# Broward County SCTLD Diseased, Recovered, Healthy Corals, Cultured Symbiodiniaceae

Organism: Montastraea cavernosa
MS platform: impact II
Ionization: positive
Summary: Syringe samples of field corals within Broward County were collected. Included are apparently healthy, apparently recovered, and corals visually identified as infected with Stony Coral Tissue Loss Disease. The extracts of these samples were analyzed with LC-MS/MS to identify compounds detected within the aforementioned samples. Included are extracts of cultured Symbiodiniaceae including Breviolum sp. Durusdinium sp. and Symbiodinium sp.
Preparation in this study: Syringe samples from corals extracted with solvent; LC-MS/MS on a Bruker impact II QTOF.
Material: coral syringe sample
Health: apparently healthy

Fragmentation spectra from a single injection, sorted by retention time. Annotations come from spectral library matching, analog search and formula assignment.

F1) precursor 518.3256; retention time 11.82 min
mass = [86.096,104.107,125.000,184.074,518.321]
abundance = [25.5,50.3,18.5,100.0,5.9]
annotation = ["C5H12N+","C5H14NO+","C2H6O4P+","C5H15NO4P+","C26H49NO7P+ precursor"]
Call: Fragments are those of a lysophosphatidylcholine. Mass fits LPC 18:3, C26H48NO7P, as [M+H]+.

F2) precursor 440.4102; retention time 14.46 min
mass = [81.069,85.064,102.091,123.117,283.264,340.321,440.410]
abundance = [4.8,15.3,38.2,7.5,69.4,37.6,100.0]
annotation = ["C6H9+","C5H9O+","C5H12NO+","C9H15+","C18H35O2+","C21H42NO2+","C27H54NO3+ precursor"]
Call: C27H54NO3+; most likely C27H53NO3 as [M+H]+. No structure assigned. Likely class: Fatty Acyls. Confidence 0.96.
Possible structures for C27H53NO3 [M+H]+ (probability): CCCCCCCCCCCCCCCC(=O)OCCN1C(C)(C)CC(O)CC1(C)C (in silico) (0.20); not listed (0.80)

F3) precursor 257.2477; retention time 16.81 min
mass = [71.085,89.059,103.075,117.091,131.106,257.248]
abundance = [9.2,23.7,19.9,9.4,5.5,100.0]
annotation = ["C5H11+","","C5H11O2+","C6H13O2+","C7H15O2+","C16H33O2+ precursor"]
Call: C16H33O2+; most likely C16H32O2 as [M+H]+. No structure assigned. Confidence 0.96.
Possible structures for C16H32O2 [M+H]+ (probability): Ethyl myristate, CCCCCCCCCCCCCC(=O)OCC (0.32); Dodecyl butyrate, CCCCCCCCCCCCOC(=O)CCC (0.03); Methyl pentadecanoate, CCCCCCCCCCCCCCC(=O)OC (0.03); not listed (0.62)

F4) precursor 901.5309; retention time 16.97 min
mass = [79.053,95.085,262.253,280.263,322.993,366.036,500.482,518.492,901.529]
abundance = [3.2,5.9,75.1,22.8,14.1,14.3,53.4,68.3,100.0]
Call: Unknown.

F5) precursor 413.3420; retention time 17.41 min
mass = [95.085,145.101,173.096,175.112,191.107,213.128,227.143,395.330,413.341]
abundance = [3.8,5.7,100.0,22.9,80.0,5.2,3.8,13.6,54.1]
annotation = ["","C11H13+","C12H13O+","C12H15O+","C12H15O2+","C15H17O+","","C28H43O+","C28H45O2+ precursor"]
Call: C28H45O2+; most likely C28H44O2 as [M+H]+. No structure assigned. Likely class: Steroids and steroid derivatives. Confidence 0.98.
Possible structures for C28H44O2 [M+H]+ (probability): CC(C)C(C)CCC(C)C1CCC2C3=C(CCC21C)C1(C)CCC(O)CC1=CC3=O (in silico) (0.20); not listed (0.80)

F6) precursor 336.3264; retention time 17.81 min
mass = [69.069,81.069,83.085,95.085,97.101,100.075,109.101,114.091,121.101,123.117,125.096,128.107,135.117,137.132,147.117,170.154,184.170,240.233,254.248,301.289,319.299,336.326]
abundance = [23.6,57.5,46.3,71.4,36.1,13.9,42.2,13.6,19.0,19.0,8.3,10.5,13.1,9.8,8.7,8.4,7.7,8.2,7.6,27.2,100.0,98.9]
annotation = ["C5H9+","C6H9+","C6H11+","C7H11+","C7H13+","C5H10NO+","C8H13+","C6H12NO+","C9H13+","C9H15+","C8H13O+","C7H14NO+","C10H15+","C10H17+","C11H15+","C10H20NO+","C11H22NO+","C15H30NO+","C16H32NO+","C22H37+","C22H39O+","C22H42NO+ precursor"]
Call: C22H42NO+; most likely C22H41NO as [M+H]+. No structure assigned. Confidence 0.90.

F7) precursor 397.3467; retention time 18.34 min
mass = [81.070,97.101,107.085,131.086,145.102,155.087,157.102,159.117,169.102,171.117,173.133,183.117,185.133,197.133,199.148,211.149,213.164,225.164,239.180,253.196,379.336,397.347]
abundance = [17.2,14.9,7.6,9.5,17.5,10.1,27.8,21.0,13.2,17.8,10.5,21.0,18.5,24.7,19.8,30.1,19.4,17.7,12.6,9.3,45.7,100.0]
annotation = ["C6H9+","C7H13+","C8H11+","C10H11+","C11H13+","","C12H13+","C12H15+","C13H13+","C13H15+","C13H17+","C14H15+","C14H17+","C15H17+","C15H19+","C16H19+","C16H21+","C17H21+","C18H23+","C19H25+","C28H43+","C28H45O+ precursor"]
Call: Ion formula C28H45O+; adduct and structure open. Likely class: Steroids and steroid derivatives. Confidence 1.00.

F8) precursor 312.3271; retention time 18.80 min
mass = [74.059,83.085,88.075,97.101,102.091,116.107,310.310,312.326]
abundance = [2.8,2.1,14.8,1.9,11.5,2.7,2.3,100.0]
annotation = ["C3H8NO+","C6H11+","C4H10NO+","C7H13+","C5H12NO+","C6H14NO+","","C20H42NO+ precursor"]
Call: C20H42NO+; most likely C20H41NO as [M+H]+. No structure assigned. Likely class: Fatty Acyls. Confidence 0.99.
Possible structures for C20H41NO [M+H]+ (probability): Icosanamide, CCCCCCCCCCCCCCCCCCCC(N)=O (0.50); 3,7,11,15-tetramethylhexadecanamide, CC(C)CCCC(C)CCCC(C)CCCC(C)CC(N)=O (0.04); not listed (0.46)

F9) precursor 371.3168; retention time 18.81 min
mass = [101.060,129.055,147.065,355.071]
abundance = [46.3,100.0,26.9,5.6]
annotation = ["C5H9O2+","C6H9O3+","C6H11O4+",""]
Call: Ion formula C22H43O4+; adduct and structure open. Confidence 0.96.

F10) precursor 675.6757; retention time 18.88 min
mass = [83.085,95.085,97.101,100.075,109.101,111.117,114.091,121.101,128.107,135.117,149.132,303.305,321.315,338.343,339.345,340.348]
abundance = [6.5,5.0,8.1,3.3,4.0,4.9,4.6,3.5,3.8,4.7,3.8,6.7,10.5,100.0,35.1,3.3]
annotation = ["C6H11+","C7H11+","C7H13+","","C8H13+","C8H15+","C6H12NO+","","","C10H15+","","C22H39+","C22H41O+","C22H44NO+","",""]
Call: Ion formula C44H87N2O2+; adduct and structure open. Likely class: Fatty Acyls. Confidence 0.99.

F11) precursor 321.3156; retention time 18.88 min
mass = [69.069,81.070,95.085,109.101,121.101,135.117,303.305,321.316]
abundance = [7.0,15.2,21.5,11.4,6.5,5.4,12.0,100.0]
annotation = ["C5H9+","C6H9+","C7H11+","C8H13+","C9H13+","C10H15+","C22H39+","C22H41O+ precursor"]
Call: Ion formula C22H41O+; adduct and structure open. Confidence 0.96.

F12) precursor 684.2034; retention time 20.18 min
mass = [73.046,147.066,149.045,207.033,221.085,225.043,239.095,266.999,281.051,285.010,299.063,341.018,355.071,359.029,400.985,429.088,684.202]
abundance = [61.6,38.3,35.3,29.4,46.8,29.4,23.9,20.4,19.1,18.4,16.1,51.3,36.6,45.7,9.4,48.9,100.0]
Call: Unassigned.

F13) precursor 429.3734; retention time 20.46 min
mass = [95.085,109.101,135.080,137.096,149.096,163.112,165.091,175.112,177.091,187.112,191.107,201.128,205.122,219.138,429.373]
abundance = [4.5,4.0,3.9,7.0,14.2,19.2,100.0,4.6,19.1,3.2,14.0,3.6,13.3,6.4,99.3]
annotation = ["C7H11+","","","C9H13O+","C10H13O+","C11H15O+","C10H13O2+","C12H15O+","C11H13O2+","","C12H15O2+","","C13H17O2+","C14H19O2+","C29H49O2+ precursor"]
Call: Ion formula C29H49O2+; adduct and structure open. Likely class: Prenol lipids. Confidence 0.99.
Possible structures (probability): Cc1c(C)c2c(c(C)c1O)C=CC(C)(CCCC(C)CCCC(C)CCCC(C)C)O2 as [M+H]+ (0.12); Tocopherylquinone, CC1=C(C)C(=O)C(CCC(C)(O)CCCC(C)CCCC(C)CCCC(C)C)=C(C)C1=O as [M+H-H2O]+ (0.09); Cc1c(C)c2c(c(C)c1O)CCC(C)(CCCC(C)CCCC(C)CCCC(C)(C)O)O2 as [M+H-H2O]+ (0.04); 13-hydroxy-alpha-tocopherol, Cc1c(C)c2c(c(C)c1O)CCC(C)(CCCC(C)CCCC(C)CCCC(C)CO)O2 as [M+H-H2O]+ (0.03); not listed (0.72)

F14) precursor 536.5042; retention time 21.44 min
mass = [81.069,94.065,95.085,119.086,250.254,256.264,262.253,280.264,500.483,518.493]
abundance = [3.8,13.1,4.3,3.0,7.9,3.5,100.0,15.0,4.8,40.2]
annotation = ["","C6H8N+","C7H11+","","C17H32N+","","C18H32N+","C18H34NO+","C34H62NO+","C34H64NO2+"]
Call: C34H66NO3+; most likely C34H65NO3 as [M+H]+. No structure assigned. Confidence 0.96.

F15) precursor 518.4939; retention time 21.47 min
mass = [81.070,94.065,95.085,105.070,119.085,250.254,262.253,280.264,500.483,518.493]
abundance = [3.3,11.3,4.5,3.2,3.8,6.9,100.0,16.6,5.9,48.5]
annotation = ["","C6H8N+","C7H11+","","","C17H32N+","C18H32N+","C18H34NO+","C34H62NO+","C34H64NO2+ precursor"]
Call: Ion formula C34H64NO2+; adduct and structure open. Confidence 1.00.

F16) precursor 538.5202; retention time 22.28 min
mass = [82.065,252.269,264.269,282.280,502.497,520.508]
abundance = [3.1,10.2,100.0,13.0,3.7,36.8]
annotation = ["","C17H34N+","C18H34N+","C18H36NO+","","C34H66NO2+"]
Call: Fragments are those of a ceramide. Mass fits Cer 18:1;O2/16:0, C34H67NO3, as [M+H]+.

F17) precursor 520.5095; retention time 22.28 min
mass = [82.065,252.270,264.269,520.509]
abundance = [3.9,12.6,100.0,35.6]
annotation = ["","C17H34N+","C18H34N+","C34H66NO2+ precursor"]
Call: Ion formula C34H66NO2+; adduct and structure open. Confidence 1.00.

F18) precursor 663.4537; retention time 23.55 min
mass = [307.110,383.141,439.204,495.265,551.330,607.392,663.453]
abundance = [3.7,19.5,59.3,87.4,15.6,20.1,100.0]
annotation = ["","C22H24O4P+","C26H32O4P+","C30H40O4P+","C34H48O4P+","C38H56O4P+","C42H64O4P+ precursor"]
Call: Neutral formula C42H63O4P ([M+H]+); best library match Tris(2,4-di-tert-butylphenyl)phosphate, SMILES CC(C)(C)c1cc(C(C)(C)C)ccc1OP(=O)(Oc1ccc(C(C)(C)C)cc1C(C)(C)C)Oc1ccc(C(C)(C)C)cc1C(C)(C)C. (Organic acids and derivatives > Organic phosphoric acids and derivatives)
